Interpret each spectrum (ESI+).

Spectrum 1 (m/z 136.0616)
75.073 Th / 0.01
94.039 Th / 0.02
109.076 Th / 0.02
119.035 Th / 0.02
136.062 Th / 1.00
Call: Fragments: 119.035 C5H3N4+, 94.039 C4H4N3+. Ion formula C5H6N5+; adduct and structure open. Estimated probability 1.00. Eluted at 11.7 min.

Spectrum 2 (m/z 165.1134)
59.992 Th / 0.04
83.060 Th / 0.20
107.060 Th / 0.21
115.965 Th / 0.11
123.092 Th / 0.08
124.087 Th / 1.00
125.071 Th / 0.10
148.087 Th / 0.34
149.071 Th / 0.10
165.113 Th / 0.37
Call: Peaks explained: 148.087 C8H10N3+, 124.087 C6H10N3+, 107.060 C6H7N2+. Ion formula C8H13N4+; adduct and structure open. Estimated probability 1.00. Eluted at 11.7 min.

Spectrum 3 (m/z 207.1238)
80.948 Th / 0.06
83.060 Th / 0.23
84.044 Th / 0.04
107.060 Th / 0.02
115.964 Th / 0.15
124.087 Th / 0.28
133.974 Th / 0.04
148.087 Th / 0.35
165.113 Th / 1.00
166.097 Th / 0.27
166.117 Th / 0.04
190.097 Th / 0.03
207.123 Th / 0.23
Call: Fragments: 165.113 C8H13N4+, 148.087 C8H10N3+, 124.087 C6H10N3+. Ion formula C10H15N4O+; adduct and structure open. Estimated probability 0.95. Eluted at 11.8 min.

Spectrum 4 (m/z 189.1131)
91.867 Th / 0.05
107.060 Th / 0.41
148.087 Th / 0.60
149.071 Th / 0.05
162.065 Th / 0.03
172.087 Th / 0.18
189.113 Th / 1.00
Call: Peaks explained: 172.087 C10H10N3+, 148.087 C8H10N3+, 107.060 C6H7N2+. Ion formula C10H13N4+; adduct and structure open. Estimated probability 0.99. Eluted at 11.8 min.

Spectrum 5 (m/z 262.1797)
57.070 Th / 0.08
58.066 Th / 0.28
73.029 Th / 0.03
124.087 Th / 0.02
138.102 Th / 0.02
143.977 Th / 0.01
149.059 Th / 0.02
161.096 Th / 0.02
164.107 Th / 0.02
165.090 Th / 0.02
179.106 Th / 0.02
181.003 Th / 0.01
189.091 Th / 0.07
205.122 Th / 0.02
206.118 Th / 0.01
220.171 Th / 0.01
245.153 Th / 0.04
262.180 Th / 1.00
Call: Fragments: 245.153 C16H21O2+, 189.091 C12H13O2+, 58.066 C3H8N+, 57.070 C4H9+. Ion formula C16H24NO2+; adduct and structure open. Estimated probability 1.00. Eluted at 11.8 min.

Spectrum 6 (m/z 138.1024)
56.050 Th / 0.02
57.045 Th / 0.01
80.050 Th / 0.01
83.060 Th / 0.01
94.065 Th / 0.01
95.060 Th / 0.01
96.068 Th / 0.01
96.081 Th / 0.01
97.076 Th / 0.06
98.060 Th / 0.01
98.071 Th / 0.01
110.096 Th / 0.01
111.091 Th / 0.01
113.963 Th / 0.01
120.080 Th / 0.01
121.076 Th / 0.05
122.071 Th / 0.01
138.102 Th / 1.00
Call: Peaks explained: 121.076 C7H9N2+, 97.076 C5H9N2+, 96.081 C6H10N+, 80.050 C5H6N+, 57.045 C2H5N2+, 56.050 C3H6N+. Ion formula C7H12N3+; adduct and structure open. Estimated probability 1.00. Eluted at 11.8 min.

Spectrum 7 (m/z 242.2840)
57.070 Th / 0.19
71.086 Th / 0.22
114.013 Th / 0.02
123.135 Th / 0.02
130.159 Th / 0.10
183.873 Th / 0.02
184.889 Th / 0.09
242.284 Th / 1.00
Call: Assigned ions: 130.159 C8H20N+, 71.086 C5H11+, 57.070 C4H9+. Ion formula C16H36N+; adduct and structure open. Class: Organonitrogen compounds. Estimated probability 1.00. Eluted at 11.9 min.

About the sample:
Acquired on: Q Exactive
Study design: Small molecules were examined in the inhibitory zone of Marinobacter cultures. Cultures appear to be grown with and without 3 mM iron, with A and B series replicates, and compared by LC-MS/MS.
Run type: blank
Title: Bacterial inhibitory zone exp 20190118
Repository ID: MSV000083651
